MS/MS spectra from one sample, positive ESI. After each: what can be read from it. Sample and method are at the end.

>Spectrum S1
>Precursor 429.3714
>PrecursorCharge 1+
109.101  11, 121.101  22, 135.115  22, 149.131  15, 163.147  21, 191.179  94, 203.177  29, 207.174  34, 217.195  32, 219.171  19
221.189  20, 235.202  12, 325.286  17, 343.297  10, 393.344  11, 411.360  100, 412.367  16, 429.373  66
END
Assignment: Likely formula C29H48O2 ([M+H]+, ion C29H49O2+). Confidence 0.94. RT = 13.3 min.
Peak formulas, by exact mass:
- 109.101 C8H13+
- 163.147 C12H19+
- 191.179 C14H23+
- 203.177 C15H23+
- 207.174 C14H23O+
- 221.189 C15H25O+
- 325.286 C24H37+ (C5H12O2 lost)
- 343.297 C24H39O+ (C5H10O lost)
- 411.360 C29H47O+ (H2O lost)
- 412.367 C29H48O+•
- 429.373 C29H49O2+ (precursor)

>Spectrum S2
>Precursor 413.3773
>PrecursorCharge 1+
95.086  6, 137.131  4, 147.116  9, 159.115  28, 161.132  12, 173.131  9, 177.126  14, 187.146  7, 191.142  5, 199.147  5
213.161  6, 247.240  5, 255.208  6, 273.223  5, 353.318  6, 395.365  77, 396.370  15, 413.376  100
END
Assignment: Composition C29H49O+; not identified further. Confidence 0.99. RT = 14.1 min.
Peak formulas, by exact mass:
- 137.131 C10H17+
- 147.116 C11H15+
- 159.115 C12H15+
- 173.131 C13H17+
- 177.126 C12H17O+
- 191.142 C13H19O+
- 199.147 C15H19+
- 247.240 C18H31+ (C11H18O lost)
- 353.318 C26H41+ (C3H8O lost)
- 395.365 C29H47+ (H2O lost)
- 413.376 C29H49O+ (precursor)

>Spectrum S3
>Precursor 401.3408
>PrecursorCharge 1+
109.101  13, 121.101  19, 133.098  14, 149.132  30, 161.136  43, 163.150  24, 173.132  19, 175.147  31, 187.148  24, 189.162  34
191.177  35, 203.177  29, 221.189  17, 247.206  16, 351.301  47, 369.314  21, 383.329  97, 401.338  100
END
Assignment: Composition C27H45O2+; not identified further. Confidence 1.00. RT = 12.7 min.
Peak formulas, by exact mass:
- 109.101 C8H13+
- 173.132 C13H17+
- 175.147 C13H19+
- 187.148 C14H19+
- 189.162 C14H21+
- 221.189 C15H25O+ (C12H20O lost)
- 247.206 C17H27O+ (C10H18O lost)
- 351.301 C26H39+ (CH6O2 lost)
- 369.314 C26H41O+ (CH4O lost)
- 383.329 C27H43O+ (H2O lost)
- 401.338 C27H45O2+ (precursor)

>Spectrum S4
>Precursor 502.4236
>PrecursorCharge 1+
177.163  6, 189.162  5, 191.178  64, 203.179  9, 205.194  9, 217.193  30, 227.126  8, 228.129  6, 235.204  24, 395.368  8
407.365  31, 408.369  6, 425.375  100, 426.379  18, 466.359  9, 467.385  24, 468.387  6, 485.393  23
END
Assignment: Likely formula C32H52O3 ([M+NH4]+, ion C32H56NO3+). Confidence 0.93. RT = 13.4 min.
Peak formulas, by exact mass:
- 177.163 C13H21+
- 189.162 C14H21+
- 191.178 C14H23+
- 203.179 C15H23+
- 205.194 C15H25+
- 217.193 C16H25+
- 235.204 C16H27O+
- 395.368 C29H47+ (C3H9NO3 lost)
- 407.365 C30H47+ (C2H9NO3 lost)
- 425.375 C30H49O+ (C2H7NO2 lost)
- 467.385 C32H51O2+ (H2O + NH3 lost)

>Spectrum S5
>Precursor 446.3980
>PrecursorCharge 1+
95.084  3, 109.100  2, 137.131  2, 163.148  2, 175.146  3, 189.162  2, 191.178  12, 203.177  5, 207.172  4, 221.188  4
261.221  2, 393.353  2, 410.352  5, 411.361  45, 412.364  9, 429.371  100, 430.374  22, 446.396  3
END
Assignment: Composition C29H52NO2+; not identified further. Confidence 1.00. RT = 12.0 min.
Peak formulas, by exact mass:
- 191.178 C14H23+
- 203.177 C15H23+
- 411.361 C29H47O+ (H2O + NH3 lost)
- 429.371 C29H49O2+ (NH3 lost)
- 446.396 C29H52NO2+ (precursor)

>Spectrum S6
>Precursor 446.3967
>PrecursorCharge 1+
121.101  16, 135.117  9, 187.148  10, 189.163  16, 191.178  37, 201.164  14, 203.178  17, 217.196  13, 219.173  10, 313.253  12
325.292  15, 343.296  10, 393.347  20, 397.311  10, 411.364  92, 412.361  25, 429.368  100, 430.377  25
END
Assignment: Likely formula C29H48O2 ([M+NH4]+, ion C29H52NO2+). Confidence 0.92. RT = 13.3 min.
Peak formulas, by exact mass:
- 135.117 C10H15+
- 187.148 C14H19+
- 189.163 C14H21+
- 191.178 C14H23+
- 203.178 C15H23+
- 219.173 C15H23O+
- 343.296 C24H39O+ (C5H13NO lost)
- 429.368 C29H49O2+ (NH3 lost)
- 430.377 C29H50O2+•

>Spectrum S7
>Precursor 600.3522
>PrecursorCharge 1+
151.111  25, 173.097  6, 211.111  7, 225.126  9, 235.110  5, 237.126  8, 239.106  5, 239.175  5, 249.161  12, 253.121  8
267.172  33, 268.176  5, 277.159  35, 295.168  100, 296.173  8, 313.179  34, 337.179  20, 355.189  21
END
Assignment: Likely formula C34H46O8 ([M+NH4]+, ion C34H50NO8+). Confidence 0.99. RT = 12.2 min.
Peak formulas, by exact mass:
- 151.111 C10H15O+
- 211.111 C15H15O+
- 225.126 C16H17O+
- 235.110 C17H15O+
- 237.126 C17H17O+
- 239.106 C16H15O2+
- 253.121 C17H17O2+
- 267.172 C19H23O+
- 277.159 C20H21O+
- 295.168 C20H23O2+
- 313.179 C20H25O3+
- 337.179 C22H25O3+
- 355.189 C22H27O4+

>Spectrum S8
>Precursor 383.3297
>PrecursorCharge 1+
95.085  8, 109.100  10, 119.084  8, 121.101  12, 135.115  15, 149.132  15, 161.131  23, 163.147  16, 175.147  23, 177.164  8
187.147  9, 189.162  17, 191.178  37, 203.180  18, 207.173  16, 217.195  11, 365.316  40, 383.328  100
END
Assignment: Composition C27H43O+; not identified further. Confidence 0.99. RT = 12.7 min.
Peak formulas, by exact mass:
- 95.085 C7H11+
- 109.100 C8H13+
- 119.084 C9H11+
- 163.147 C12H19+
- 175.147 C13H19+
- 177.164 C13H21+
- 187.147 C14H19+ (C13H24O lost)
- 189.162 C14H21+ (C13H22O lost)
- 191.178 C14H23+ (C13H20O lost)
- 203.180 C15H23+ (C12H20O lost)
- 207.173 C14H23O+ (C13H20 lost)
- 217.195 C16H25+ (C11H18O lost)
- 365.316 C27H41+ (H2O lost)
- 383.328 C27H43O+ (precursor)

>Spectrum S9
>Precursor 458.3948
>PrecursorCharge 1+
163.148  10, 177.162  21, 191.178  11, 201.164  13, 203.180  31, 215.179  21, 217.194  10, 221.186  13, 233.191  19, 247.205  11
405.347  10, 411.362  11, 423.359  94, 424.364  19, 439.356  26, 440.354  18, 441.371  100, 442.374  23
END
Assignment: Likely formula C30H48O2 ([M+NH4]+, ion C30H52NO2+). Confidence 0.97. RT = 12.2 min.
Peak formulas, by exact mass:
- 163.148 C12H19+
- 177.162 C13H21+
- 191.178 C14H23+
- 201.164 C15H21+
- 203.180 C15H23+
- 215.179 C16H23+
- 217.194 C16H25+
- 247.205 C17H27O+
- 411.362 C29H47O+ (CH5NO lost)
- 423.359 C30H47O+ (H2O + NH3 lost)
- 441.371 C30H49O2+ (NH3 lost)

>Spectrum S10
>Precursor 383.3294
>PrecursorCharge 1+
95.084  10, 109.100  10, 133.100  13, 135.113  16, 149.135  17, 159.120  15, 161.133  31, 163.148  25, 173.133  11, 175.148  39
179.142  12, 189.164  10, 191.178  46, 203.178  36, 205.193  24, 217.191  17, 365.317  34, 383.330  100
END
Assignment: Composition C27H43O+; not identified further. Confidence 0.99. RT = 12.1 min.
Peak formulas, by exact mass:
- 109.100 C8H13+
- 163.148 C12H19+
- 175.148 C13H19+
- 179.142 C12H19O+
- 191.178 C14H23+ (C13H20O lost)
- 203.178 C15H23+ (C12H20O lost)
- 205.193 C15H25+ (C12H18O lost)
- 365.317 C27H41+ (H2O lost)
- 383.330 C27H43O+ (precursor)

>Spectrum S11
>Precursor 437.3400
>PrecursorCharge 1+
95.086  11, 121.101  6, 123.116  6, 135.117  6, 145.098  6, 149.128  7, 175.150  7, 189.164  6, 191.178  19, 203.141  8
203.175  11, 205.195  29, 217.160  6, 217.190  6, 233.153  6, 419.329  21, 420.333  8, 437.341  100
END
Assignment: Composition C30H45O2+; not identified further. Confidence 0.99. RT = 13.1 min.
Peak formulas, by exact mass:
- 95.086 C7H11+
- 123.116 C9H15+
- 135.117 C10H15+
- 189.164 C14H21+
- 191.178 C14H23+
- 203.141 C14H19O+
- 205.195 C15H25+
- 233.153 C15H21O2+
- 419.329 C30H43O+ (H2O lost)
- 437.341 C30H45O2+ (precursor)

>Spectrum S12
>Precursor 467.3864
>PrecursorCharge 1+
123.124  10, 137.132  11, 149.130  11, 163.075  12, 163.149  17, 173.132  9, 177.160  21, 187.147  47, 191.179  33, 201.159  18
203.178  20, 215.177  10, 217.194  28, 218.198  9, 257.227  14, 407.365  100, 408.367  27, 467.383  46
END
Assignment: Composition C32H51O2+; not identified further. Confidence 0.98. RT = 13.4 min.
Peak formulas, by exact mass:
- 137.132 C10H17+
- 163.075 C10H11O2+
- 173.132 C13H17+
- 187.147 C14H19+
- 191.179 C14H23+
- 203.178 C15H23+
- 215.177 C16H23+
- 217.194 C16H25+
- 407.365 C30H47+ (C2H4O2 lost)
- 467.383 C32H51O2+ (precursor)
Candidates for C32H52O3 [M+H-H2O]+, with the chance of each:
- CC(=O)OC1CCC2(C)C(CCC3(C)C2CCC2C4C5OCC4(CCC5(C)C)CCC23C)C1(C)C (30%)
- not listed (70%)

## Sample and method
Organism: Euphorbia myrsinites
Mass spectrometer: Maxis II q-TOF
Preparation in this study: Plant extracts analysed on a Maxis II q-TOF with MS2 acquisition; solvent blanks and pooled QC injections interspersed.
Project: Various plant parts
